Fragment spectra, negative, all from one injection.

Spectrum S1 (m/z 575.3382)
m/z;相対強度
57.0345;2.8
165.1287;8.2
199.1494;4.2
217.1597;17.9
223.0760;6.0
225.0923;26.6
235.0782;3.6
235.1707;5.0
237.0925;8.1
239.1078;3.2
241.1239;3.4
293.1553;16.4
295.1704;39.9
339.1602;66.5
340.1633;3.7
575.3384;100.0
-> Ion C36H47O6-, likely [M-H]- of C36H48O6; structure open. Energy setting: 27.5.
Peak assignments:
57.0345 C3H5O-
165.1287 C11H17O-
199.1494 C15H19-
217.1597 C15H21O-
223.0760 C15H11O2-
225.0923 C15H13O2-
235.1707 C15H23O2-
237.0925 C16H13O2-
239.1078 C16H15O2-
241.1239 C16H17O2-
293.1553 C20H21O2-
295.1704 C20H23O2-
339.1602 C21H23O4-
575.3384 precursor

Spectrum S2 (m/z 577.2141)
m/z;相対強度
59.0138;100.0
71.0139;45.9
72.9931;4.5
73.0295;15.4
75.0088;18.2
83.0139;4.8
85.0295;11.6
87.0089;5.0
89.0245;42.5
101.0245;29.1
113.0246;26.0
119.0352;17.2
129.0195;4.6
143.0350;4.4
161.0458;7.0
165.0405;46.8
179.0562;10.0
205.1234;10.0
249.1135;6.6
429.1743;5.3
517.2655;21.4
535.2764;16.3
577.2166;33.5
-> The ion is C25H37O15-. Energy setting: 27.5.
Peak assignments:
59.0138 C2H3O2-
71.0139 C3H3O2-
72.9931 C2HO3-
73.0295 C3H5O2-
75.0088 C2H3O3-
83.0139 C4H3O2-
85.0295 C4H5O2-
87.0089 C3H3O3-
89.0245 C3H5O3-
101.0245 C4H5O3-
113.0246 C5H5O3-
119.0352 C4H7O4-
129.0195 C5H5O4-
143.0350 C6H7O4-
161.0458 C6H9O5-
165.0405 C5H9O6-
179.0562 C6H11O6-
205.1234 C13H17O2-
249.1135 C14H17O4-
577.2166 precursor

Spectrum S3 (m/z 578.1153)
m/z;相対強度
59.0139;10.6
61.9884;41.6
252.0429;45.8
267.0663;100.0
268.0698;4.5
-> Not annotated. Energy setting: 27.5.

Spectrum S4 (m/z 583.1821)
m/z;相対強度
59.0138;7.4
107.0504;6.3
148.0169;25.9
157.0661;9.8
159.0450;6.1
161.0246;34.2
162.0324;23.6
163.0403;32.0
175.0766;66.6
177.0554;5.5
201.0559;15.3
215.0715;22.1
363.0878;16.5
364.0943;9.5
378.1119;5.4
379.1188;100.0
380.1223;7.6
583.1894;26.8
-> Ion C30H31O12-, likely [M-H]- of C30H32O12; structure open. Class: Isoflavonoids. Energy setting: 27.5.
Peak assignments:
59.0138 C2H3O2-
107.0504 C7H7O-
157.0661 C11H9O-
159.0450 C10H7O2-
161.0246 C9H5O3-
162.0324 C9H6O3-•
163.0403 C9H7O3-
175.0766 C11H11O2-
177.0554 C10H9O3-
201.0559 C12H9O3-
215.0715 C13H11O3-
363.0878 C21H15O6-
379.1188 C22H19O6-
583.1894 precursor

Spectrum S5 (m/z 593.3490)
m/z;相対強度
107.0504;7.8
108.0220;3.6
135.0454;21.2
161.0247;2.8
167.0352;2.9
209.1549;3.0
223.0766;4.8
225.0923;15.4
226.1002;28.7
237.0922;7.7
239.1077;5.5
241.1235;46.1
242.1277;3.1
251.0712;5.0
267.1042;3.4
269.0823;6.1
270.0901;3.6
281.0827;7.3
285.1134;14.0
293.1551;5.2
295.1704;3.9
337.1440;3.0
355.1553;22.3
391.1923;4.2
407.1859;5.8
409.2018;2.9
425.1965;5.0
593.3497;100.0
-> Level 4: C36H50O7 | [M-H]-. Energy setting: 27.5.
Peak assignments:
107.0504 C7H7O-
135.0454 C8H7O2-
161.0247 C9H5O3-
167.0352 C8H7O4-
209.1549 C13H21O2-
223.0766 C15H11O2-
225.0923 C15H13O2-
226.1002 C15H14O2-•
237.0922 C16H13O2-
239.1077 C16H15O2-
241.1235 C16H17O2-
251.0712 C16H11O3-
269.0823 C16H13O4-
281.0827 C17H13O4-
285.1134 C17H17O4-
293.1551 C20H21O2-
295.1704 C20H23O2-
337.1440 C21H21O4-
355.1553 C21H23O5-
391.1923 C25H27O4-
407.1859 C25H27O5- (C11H22O2 lost)
409.2018 C25H29O5- (C11H20O2 lost)
425.1965 C25H29O6- (C11H20O lost)
593.3497 precursor

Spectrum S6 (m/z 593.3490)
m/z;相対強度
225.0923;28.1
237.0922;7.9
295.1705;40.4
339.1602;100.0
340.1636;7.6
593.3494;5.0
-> Ion C36H49O7-, likely [M-H]- of C36H50O7; structure open. Energy setting: 27.5.
Peak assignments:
225.0923 C15H13O2-
237.0922 C16H13O2-
295.1705 C20H23O2-
339.1602 C21H23O4-
593.3494 precursor

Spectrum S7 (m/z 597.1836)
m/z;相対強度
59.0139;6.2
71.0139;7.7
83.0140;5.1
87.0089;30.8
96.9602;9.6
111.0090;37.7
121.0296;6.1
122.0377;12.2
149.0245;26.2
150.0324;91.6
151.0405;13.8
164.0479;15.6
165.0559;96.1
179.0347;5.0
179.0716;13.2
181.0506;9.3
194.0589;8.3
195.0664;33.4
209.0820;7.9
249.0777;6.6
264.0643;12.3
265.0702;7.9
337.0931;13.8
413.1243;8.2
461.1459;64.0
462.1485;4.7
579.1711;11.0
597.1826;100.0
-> The ion is C27H33O15-. Energy setting: 27.5.
Peak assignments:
59.0139 C2H3O2-
71.0139 C3H3O2-
83.0140 C4H3O2-
87.0089 C3H3O3-
111.0090 C5H3O3-
121.0296 C7H5O2-
122.0377 C7H6O2-•
149.0245 C8H5O3-
150.0324 C8H6O3-•
151.0405 C8H7O3-
164.0479 C9H8O3-•
165.0559 C9H9O3-
179.0347 C9H7O4-
179.0716 C10H11O3-
181.0506 C9H9O4-
195.0664 C10H11O4-
209.0820 C11H13O4-
249.0777 C13H13O5-
264.0643 C13H12O6-•
337.0931 C16H17O8-
413.1243 C22H21O8- (C5H12O7 lost)
461.1459 C23H25O10- (C4H8O5 lost)
579.1711 C27H31O14- (H2O lost)
597.1826 precursor

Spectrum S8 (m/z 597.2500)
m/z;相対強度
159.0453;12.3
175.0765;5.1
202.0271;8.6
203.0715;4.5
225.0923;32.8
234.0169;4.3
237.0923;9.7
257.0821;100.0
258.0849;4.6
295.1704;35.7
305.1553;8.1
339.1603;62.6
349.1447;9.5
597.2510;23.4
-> Unassigned. Energy setting: 27.5.

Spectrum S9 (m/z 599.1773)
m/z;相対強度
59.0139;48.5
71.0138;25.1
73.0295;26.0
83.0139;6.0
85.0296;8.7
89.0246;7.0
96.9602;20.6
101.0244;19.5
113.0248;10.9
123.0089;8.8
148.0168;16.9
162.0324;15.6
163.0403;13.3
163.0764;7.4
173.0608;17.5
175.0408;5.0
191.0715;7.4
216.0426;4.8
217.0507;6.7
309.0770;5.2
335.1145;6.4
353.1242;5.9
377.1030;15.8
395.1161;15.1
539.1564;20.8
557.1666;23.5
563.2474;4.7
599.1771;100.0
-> Ion formula probably C30H31O13-. Energy setting: 27.5.
Peak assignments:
59.0139 C2H3O2-
71.0138 C3H3O2-
73.0295 C3H5O2-
83.0139 C4H3O2-
85.0296 C4H5O2-
89.0246 C3H5O3-
101.0244 C4H5O3-
113.0248 C5H5O3-
162.0324 C9H6O3-•
163.0403 C9H7O3-
163.0764 C10H11O2-
173.0608 C11H9O2-
175.0408 C10H7O3-
191.0715 C11H11O3-
217.0507 C12H9O4-
309.0770 C18H13O5-
335.1145 C17H19O7-
353.1242 C17H21O8-
377.1030 C22H17O6-
539.1564 C28H27O11- (C2H4O2 lost)
557.1666 C28H29O12- (C2H2O lost)
599.1771 precursor

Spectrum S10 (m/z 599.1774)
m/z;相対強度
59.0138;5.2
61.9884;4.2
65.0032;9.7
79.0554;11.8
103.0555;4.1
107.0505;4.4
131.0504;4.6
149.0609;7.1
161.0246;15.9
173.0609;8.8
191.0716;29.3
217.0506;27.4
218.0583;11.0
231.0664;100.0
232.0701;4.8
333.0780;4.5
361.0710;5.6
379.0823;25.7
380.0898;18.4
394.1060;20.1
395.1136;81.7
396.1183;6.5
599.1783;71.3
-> Best formula C30H32O13 as [M-H]-; not identified further. Energy setting: 27.5.
Peak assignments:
59.0138 C2H3O2-
65.0032 C4HO-
79.0554 C6H7-
103.0555 C8H7-
107.0505 C7H7O-
131.0504 C9H7O-
149.0609 C9H9O2-
161.0246 C9H5O3-
173.0609 C11H9O2-
191.0716 C11H11O3-
217.0506 C12H9O4-
218.0583 C12H10O4-•
231.0664 C13H11O4-
333.0780 C20H13O5-
379.0823 C21H15O7-
380.0898 C21H16O7-•
394.1060 C22H18O7-•
395.1136 C22H19O7-
599.1783 precursor

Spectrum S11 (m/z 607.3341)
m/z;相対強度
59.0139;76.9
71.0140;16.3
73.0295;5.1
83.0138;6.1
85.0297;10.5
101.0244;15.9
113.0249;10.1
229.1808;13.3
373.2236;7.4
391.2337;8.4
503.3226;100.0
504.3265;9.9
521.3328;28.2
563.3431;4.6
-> Ion C29H51O13-, likely [M-H]- of C29H52O13; structure open. Energy setting: 27.5.
Peak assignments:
59.0139 C2H3O2-
71.0140 C3H3O2-
73.0295 C3H5O2-
83.0138 C4H3O2-
85.0297 C4H5O2-
101.0244 C4H5O3-
113.0249 C5H5O3-
229.1808 C13H25O3-
373.2236 C19H33O7-
391.2337 C19H35O8-
503.3226 C26H47O9- (C3H4O4 lost)
521.3328 C26H49O10- (C3H2O3 lost)
563.3431 C28H51O11- (CO2 lost)

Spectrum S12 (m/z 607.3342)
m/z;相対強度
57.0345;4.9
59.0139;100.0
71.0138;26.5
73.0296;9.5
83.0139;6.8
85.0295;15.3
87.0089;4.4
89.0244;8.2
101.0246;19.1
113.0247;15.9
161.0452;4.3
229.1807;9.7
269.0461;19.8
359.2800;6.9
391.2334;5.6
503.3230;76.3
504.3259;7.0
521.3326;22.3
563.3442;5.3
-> Ion C29H51O13-, likely [M-H]- of C29H52O13; structure open. Energy setting: 27.5.
Peak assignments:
57.0345 C3H5O-
59.0139 C2H3O2-
71.0138 C3H3O2-
73.0296 C3H5O2-
83.0139 C4H3O2-
85.0295 C4H5O2-
87.0089 C3H3O3-
89.0244 C3H5O3-
101.0246 C4H5O3-
113.0247 C5H5O3-
161.0452 C6H9O5-
229.1807 C13H25O3-
269.0461 C15H9O5-
359.2800 C20H39O5-
391.2334 C19H35O8-
503.3230 C26H47O9- (C3H4O4 lost)
521.3326 C26H49O10- (C3H2O3 lost)
563.3442 C28H51O11- (CO2 lost)

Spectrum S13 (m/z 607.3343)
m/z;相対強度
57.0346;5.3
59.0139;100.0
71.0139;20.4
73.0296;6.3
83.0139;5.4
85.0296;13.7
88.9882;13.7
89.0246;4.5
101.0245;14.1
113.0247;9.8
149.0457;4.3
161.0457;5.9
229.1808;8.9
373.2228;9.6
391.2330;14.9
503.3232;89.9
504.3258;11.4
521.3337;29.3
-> Ion C29H51O13-, likely [M-H]- of C29H52O13; structure open. Energy setting: 27.5.
Peak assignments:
57.0346 C3H5O-
59.0139 C2H3O2-
71.0139 C3H3O2-
73.0296 C3H5O2-
83.0139 C4H3O2-
85.0296 C4H5O2-
88.9882 C2HO4-
89.0246 C3H5O3-
101.0245 C4H5O3-
113.0247 C5H5O3-
149.0457 C5H9O5-
161.0457 C6H9O5-
229.1808 C13H25O3-
373.2228 C19H33O7-
503.3232 C26H47O9- (C3H4O4 lost)
521.3337 C26H49O10- (C3H2O3 lost)

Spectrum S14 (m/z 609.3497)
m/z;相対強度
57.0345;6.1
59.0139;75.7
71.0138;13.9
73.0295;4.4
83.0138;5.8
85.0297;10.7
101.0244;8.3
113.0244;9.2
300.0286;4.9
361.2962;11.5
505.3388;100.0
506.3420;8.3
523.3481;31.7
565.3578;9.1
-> The ion is C29H53O13-. Energy setting: 27.5.
Peak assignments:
57.0345 C3H5O-
59.0139 C2H3O2-
71.0138 C3H3O2-
73.0295 C3H5O2-
83.0138 C4H3O2-
85.0297 C4H5O2-
101.0244 C4H5O3-
113.0244 C5H5O3-
361.2962 C20H41O5-
505.3388 C26H49O9- (C3H4O4 lost)
523.3481 C26H51O10- (C3H2O3 lost)

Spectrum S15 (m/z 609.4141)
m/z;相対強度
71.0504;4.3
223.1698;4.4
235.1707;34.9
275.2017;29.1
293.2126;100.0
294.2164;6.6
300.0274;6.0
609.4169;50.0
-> No confident match or formula. Energy setting: 27.5.

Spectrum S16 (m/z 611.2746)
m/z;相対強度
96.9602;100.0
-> Unknown. Energy setting: 27.5.

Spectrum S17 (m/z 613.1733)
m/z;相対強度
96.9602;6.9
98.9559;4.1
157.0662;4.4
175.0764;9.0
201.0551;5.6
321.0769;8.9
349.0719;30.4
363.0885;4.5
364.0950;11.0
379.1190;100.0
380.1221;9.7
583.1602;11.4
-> Unknown. Energy setting: 27.5.

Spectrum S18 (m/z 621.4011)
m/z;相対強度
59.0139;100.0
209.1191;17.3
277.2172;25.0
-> Unassigned. Energy setting: 27.5.

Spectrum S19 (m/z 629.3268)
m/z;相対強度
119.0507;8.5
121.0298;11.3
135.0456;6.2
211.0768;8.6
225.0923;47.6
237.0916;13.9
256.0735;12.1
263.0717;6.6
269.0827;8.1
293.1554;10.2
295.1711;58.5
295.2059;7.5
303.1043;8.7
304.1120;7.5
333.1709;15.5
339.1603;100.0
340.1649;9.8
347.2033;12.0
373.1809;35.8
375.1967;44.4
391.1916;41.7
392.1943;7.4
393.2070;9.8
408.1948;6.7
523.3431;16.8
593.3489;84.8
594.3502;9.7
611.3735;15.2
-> No annotation. Energy setting: 27.5.

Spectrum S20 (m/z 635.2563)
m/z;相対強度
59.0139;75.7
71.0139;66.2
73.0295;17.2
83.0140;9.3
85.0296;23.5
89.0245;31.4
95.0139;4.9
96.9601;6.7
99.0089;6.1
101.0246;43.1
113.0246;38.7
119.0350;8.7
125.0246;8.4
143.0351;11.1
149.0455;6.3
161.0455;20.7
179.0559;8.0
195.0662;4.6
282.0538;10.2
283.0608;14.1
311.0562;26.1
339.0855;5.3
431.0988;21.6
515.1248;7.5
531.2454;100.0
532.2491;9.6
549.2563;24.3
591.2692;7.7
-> The ion is C28H43O16-. Energy setting: 27.5.
Peak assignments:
59.0139 C2H3O2-
71.0139 C3H3O2-
73.0295 C3H5O2-
83.0140 C4H3O2-
85.0296 C4H5O2-
89.0245 C3H5O3-
95.0139 C5H3O2-
99.0089 C4H3O3-
101.0246 C4H5O3-
113.0246 C5H5O3-
119.0350 C4H7O4-
125.0246 C6H5O3-
143.0351 C6H7O4-
149.0455 C5H9O5-
161.0455 C6H9O5-
179.0559 C6H11O6-
195.0662 C10H11O4-
282.0538 C16H10O5-•
283.0608 C16H11O5-
311.0562 C17H11O6-
531.2454 C25H39O12- (C3H4O4 lost)
549.2563 C25H41O13- (C3H2O3 lost)

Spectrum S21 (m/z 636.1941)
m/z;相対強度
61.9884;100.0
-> No annotation. Energy setting: 27.5.

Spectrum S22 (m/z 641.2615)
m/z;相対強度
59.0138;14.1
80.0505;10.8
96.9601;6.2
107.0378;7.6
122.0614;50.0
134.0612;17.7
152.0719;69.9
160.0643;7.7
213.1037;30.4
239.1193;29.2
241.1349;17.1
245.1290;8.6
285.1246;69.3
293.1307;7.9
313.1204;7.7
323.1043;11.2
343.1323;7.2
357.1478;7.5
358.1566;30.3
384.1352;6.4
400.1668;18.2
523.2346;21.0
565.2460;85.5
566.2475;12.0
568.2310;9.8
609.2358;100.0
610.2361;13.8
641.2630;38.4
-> The ion is C35H37N4O8-. Class: Tetrapyrroles and derivatives. Energy setting: 27.5.
Peak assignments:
59.0138 C2H3O2-
80.0505 C5H6N-
122.0614 C7H8NO-
134.0612 C8H8NO-
152.0719 C8H10NO2-
213.1037 C13H13N2O-
239.1193 C15H15N2O-
241.1349 C15H17N2O-
245.1290 C14H17N2O2-
285.1246 C16H17N2O3-
293.1307 C18H17N2O2-
313.1204 C17H17N2O4-
323.1043 C18H15N2O4-
358.1566 C22H20N3O2-
384.1352 C23H18N3O3-
400.1668 C24H22N3O3-
565.2460 C33H33N4O5- (C2H4O3 lost)
609.2358 C34H33N4O7- (CH4O lost)
641.2630 precursor

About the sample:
Study organism: Amorpha fruticosa
MS platform: Q Exactive
Study: Reference metabolome of Amorpha fruticosa, several tissues, redundant spectra removed
